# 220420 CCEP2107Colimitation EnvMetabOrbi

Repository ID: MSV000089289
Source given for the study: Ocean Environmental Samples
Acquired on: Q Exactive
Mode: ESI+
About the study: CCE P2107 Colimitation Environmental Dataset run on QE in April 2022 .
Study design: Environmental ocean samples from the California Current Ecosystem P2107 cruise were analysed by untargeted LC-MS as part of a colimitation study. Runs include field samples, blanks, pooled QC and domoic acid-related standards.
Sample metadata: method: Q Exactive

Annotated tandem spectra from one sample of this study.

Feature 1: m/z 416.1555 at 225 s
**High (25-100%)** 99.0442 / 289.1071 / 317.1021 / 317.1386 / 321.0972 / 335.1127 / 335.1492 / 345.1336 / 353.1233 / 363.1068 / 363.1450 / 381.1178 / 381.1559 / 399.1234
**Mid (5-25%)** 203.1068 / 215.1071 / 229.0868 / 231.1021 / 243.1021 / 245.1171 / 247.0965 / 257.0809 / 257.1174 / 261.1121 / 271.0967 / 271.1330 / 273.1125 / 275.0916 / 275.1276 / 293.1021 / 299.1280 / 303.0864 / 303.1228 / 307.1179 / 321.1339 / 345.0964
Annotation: Likely formula C18H22O10 ([M+NH4]+, ion C18H26NO10+). (p = 0.98).
Peaks: m/z 99.0442 C5H7O2+ | m/z 203.1068 C13H15O2+ | m/z 215.1071 C14H15O2+ | m/z 231.1021 C14H15O3+ | m/z 243.1021 C15H15O3+ | m/z 245.1171 C15H17O3+ | m/z 247.0965 C14H15O4+ | m/z 257.0809 C15H13O4+ | m/z 257.1174 C16H17O3+ | m/z 261.1121 C15H17O4+ | m/z 271.0967 C16H15O4+ | m/z 271.1330 C17H19O3+ | m/z 273.1125 C16H17O4+ | m/z 275.0916 C15H15O5+ | m/z 275.1276 C16H19O4+ | m/z 289.1071 C16H17O5+ | m/z 293.1021 C15H17O6+ | m/z 303.0864 C16H15O6+ | m/z 303.1228 C17H19O5+ | m/z 307.1179 C16H19O6+ | m/z 317.1021 C17H17O6+ (CH9NO4 lost) | m/z 321.0972 C16H17O7+ (C2H9NO3 lost) | m/z 321.1339 C17H21O6+ (CH5NO4 lost) | m/z 335.1127 C17H19O7+ (CH7NO3 lost) | m/z 345.0964 C18H17O7+ (H9NO3 lost) | m/z 353.1233 C17H21O8+ (CH5NO2 lost) | m/z 381.1178 C18H21O9+ (H2O + NH3 lost)

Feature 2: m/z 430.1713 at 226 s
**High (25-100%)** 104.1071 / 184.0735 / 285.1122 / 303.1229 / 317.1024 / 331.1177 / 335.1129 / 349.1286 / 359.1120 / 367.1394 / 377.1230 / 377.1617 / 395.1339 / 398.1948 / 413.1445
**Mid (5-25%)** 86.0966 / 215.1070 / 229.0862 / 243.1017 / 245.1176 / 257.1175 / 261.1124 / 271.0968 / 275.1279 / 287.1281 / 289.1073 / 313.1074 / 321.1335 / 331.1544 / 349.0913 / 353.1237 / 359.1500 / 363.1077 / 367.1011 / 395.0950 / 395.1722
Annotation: The ion is best explained as C19H28NO10+.
Peaks: m/z 184.0735 C9H12O4+• | m/z 215.1070 C14H15O2+ | m/z 229.0862 C14H13O3+ | m/z 245.1176 C15H17O3+ | m/z 257.1175 C16H17O3+ | m/z 261.1124 C15H17O4+ | m/z 271.0968 C16H15O4+ | m/z 275.1279 C16H19O4+ | m/z 285.1122 C17H17O4+ | m/z 287.1281 C17H19O4+ | m/z 289.1073 C16H17O5+ | m/z 303.1229 C17H19O5+ | m/z 313.1074 C18H17O5+ | m/z 317.1024 C17H17O6+ | m/z 321.1335 C17H21O6+ | m/z 331.1177 C18H19O6+ (CH9NO4 lost) | m/z 335.1129 C17H19O7+ (C2H9NO3 lost) | m/z 349.0913 C17H17O8+ (C2H11NO2 lost) | m/z 349.1286 C18H21O7+ (CH7NO3 lost) | m/z 353.1237 C17H21O8+ (C2H7NO2 lost) | m/z 359.1120 C19H19O7+ (H9NO3 lost) | m/z 363.1077 C18H19O8+ (CH9NO2 lost) | m/z 367.1394 C18H23O8+ (CH5NO2 lost) | m/z 377.1230 C19H21O8+ (2 H2O + NH3 lost) | m/z 395.1339 C19H23O9+ (H2O + NH3 lost) | m/z 413.1445 C19H25O10+ (NH3 lost)

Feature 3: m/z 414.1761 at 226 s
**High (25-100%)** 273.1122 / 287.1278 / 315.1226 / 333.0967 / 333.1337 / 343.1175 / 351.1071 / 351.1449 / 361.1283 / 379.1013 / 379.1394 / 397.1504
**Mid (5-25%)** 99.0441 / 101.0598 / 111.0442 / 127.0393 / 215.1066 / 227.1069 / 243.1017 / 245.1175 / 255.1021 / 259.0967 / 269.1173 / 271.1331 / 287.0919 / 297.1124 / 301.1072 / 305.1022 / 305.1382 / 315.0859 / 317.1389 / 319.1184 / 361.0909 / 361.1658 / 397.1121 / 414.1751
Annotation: Likely formula C19H24O9 ([M+NH4]+, ion C19H28NO9+). (p = 0.98).
Peaks: m/z 99.0441 C5H7O2+ | m/z 101.0598 C5H9O2+ | m/z 111.0442 C6H7O2+ | m/z 127.0393 C6H7O3+ | m/z 215.1066 C14H15O2+ | m/z 227.1069 C15H15O2+ | m/z 245.1175 C15H17O3+ | m/z 255.1021 C16H15O3+ | m/z 269.1173 C17H17O3+ | m/z 271.1331 C17H19O3+ | m/z 273.1122 C16H17O4+ | m/z 287.0919 C16H15O5+ | m/z 287.1278 C17H19O4+ | m/z 297.1124 C18H17O4+ | m/z 301.1072 C17H17O5+ | m/z 305.1022 C16H17O6+ | m/z 305.1382 C17H21O5+ | m/z 315.0859 C17H15O6+ (C2H13NO3 lost) | m/z 315.1226 C18H19O5+ (CH9NO4 lost) | m/z 317.1389 C18H21O5+ (CH7NO4 lost) | m/z 319.1184 C17H19O6+ (C2H9NO3 lost) | m/z 333.0967 C17H17O7+ (C2H11NO2 lost) | m/z 333.1337 C18H21O6+ (CH7NO3 lost) | m/z 343.1175 C19H19O6+ (H9NO3 lost) | m/z 351.1071 C17H19O8+ (C2H9NO lost) | m/z 351.1449 C18H23O7+ (CH5NO2 lost) | m/z 361.1283 C19H21O7+ (2 H2O + NH3 lost) | m/z 379.1394 C19H23O8+ (H2O + NH3 lost) | m/z 397.1504 C19H25O9+ (NH3 lost) | m/z 414.1751 C19H28NO9+ (precursor)

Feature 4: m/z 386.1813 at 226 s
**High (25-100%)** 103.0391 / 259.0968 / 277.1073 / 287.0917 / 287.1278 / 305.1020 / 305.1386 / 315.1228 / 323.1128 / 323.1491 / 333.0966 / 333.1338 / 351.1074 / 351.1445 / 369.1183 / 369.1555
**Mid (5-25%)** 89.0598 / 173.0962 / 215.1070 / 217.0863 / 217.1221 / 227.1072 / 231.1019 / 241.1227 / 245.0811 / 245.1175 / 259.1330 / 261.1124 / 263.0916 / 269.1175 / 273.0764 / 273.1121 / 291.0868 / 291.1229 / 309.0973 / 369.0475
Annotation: Likely formula C18H24O8 ([M+NH4]+, ion C18H28NO8+). (p = 0.98).
Peaks: m/z 89.0598 C4H9O2+ | m/z 103.0391 C4H7O3+ | m/z 173.0962 C12H13O+ | m/z 217.1221 C14H17O2+ | m/z 227.1072 C15H15O2+ | m/z 241.1227 C16H17O2+ | m/z 245.1175 C15H17O3+ | m/z 259.0968 C15H15O4+ | m/z 259.1330 C16H19O3+ | m/z 261.1124 C15H17O4+ | m/z 269.1175 C17H17O3+ | m/z 273.0764 C15H13O5+ | m/z 273.1121 C16H17O4+ | m/z 277.1073 C15H17O5+ | m/z 287.0917 C16H15O5+ (C2H13NO3 lost) | m/z 287.1278 C17H19O4+ (CH9NO4 lost) | m/z 291.0868 C15H15O6+ (C3H13NO2 lost) | m/z 291.1229 C16H19O5+ (C2H9NO3 lost) | m/z 305.1020 C16H17O6+ (C2H11NO2 lost) | m/z 305.1386 C17H21O5+ (CH7NO3 lost) | m/z 309.0973 C15H17O7+ (C3H11NO lost) | m/z 315.1228 C18H19O5+ (H9NO3 lost) | m/z 323.1128 C16H19O7+ (C2H9NO lost) | m/z 323.1491 C17H23O6+ (CH5NO2 lost) | m/z 333.1338 C18H21O6+ (2 H2O + NH3 lost) | m/z 351.1445 C18H23O7+ (H2O + NH3 lost) | m/z 369.1555 C18H25O8+ (NH3 lost)

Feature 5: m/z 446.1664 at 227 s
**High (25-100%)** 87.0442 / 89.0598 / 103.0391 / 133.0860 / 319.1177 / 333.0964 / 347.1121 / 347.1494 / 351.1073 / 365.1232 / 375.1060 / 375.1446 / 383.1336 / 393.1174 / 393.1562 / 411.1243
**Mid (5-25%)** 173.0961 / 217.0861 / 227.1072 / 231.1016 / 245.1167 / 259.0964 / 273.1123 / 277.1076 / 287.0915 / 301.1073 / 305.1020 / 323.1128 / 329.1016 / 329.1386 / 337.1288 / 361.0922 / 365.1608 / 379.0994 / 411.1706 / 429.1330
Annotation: Likely formula C19H24O11 ([M+NH4]+, ion C19H28NO11+). (p = 0.92).
Peaks: m/z 87.0442 C4H7O2+ | m/z 89.0598 C4H9O2+ | m/z 103.0391 C4H7O3+ | m/z 133.0860 C6H13O3+ | m/z 173.0961 C12H13O+ | m/z 217.0861 C13H13O3+ | m/z 227.1072 C15H15O2+ | m/z 231.1016 C14H15O3+ | m/z 245.1167 C15H17O3+ | m/z 273.1123 C16H17O4+ | m/z 277.1076 C15H17O5+ | m/z 287.0915 C16H15O5+ | m/z 301.1073 C17H17O5+ | m/z 305.1020 C16H17O6+ | m/z 319.1177 C17H19O6+ | m/z 323.1128 C16H19O7+ | m/z 329.1016 C18H17O6+ | m/z 333.0964 C17H17O7+ | m/z 337.1288 C17H21O7+ | m/z 347.1121 C18H19O7+ (CH9NO4 lost) | m/z 351.1073 C17H19O8+ (C2H9NO3 lost) | m/z 361.0922 C18H17O8+ (CH11NO3 lost) | m/z 365.1232 C18H21O8+ (CH7NO3 lost) | m/z 383.1336 C18H23O9+ (CH5NO2 lost) | m/z 393.1174 C19H21O9+ (2 H2O + NH3 lost)
